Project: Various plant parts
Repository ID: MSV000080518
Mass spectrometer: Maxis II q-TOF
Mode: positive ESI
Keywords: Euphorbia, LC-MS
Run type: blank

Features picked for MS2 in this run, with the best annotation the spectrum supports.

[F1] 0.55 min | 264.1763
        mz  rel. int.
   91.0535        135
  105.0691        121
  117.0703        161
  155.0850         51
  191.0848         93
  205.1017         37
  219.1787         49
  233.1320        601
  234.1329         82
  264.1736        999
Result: The ion is C19H22N+. Likely class: Dibenzocycloheptenes.
Peak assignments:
- 91.0535: C7H7+
- 105.0691: C8H9+
- 117.0703: C9H9+
- 155.0850: C12H11+
- 191.0848: C15H11+
- 205.1017: C16H13+
- 233.1320: C18H17+
- 264.1736: C19H22N+ (precursor)

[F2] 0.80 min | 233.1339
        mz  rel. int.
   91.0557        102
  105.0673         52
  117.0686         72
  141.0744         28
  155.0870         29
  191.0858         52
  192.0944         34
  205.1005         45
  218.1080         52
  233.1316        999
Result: The ion is C18H17+.
Peak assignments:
- 91.0557: C7H7+
- 117.0686: C9H9+
- 155.0870: C12H11+
- 191.0858: C15H11+
- 205.1005: C16H13+
- 233.1316: C18H17+ (precursor)

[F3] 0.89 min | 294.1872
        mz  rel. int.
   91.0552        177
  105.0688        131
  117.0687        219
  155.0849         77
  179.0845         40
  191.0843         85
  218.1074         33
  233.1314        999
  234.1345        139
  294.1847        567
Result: The ion is C20H24NO+. Likely class: Dibenzocycloheptenes.
Peak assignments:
- 91.0552: C7H7+
- 105.0688: C8H9+
- 117.0687: C9H9+
- 155.0849: C12H11+
- 191.0843: C15H11+
- 233.1314: C18H17+
- 294.1847: C20H24NO+ (precursor)

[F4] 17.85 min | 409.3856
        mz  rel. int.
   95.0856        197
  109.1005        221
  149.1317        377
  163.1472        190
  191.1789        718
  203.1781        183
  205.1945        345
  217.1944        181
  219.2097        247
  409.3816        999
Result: The ion is C30H49+. May be an in-source fragment.
Peak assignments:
- 95.0856: C7H11+
- 109.1005: C8H13+
- 149.1317: C11H17+
- 163.1472: C12H19+
- 191.1789: C14H23+
- 203.1781: C15H23+
- 205.1945: C15H25+
- 217.1944: C16H25+
- 219.2097: C16H27+
- 409.3816: C30H49+ (precursor)
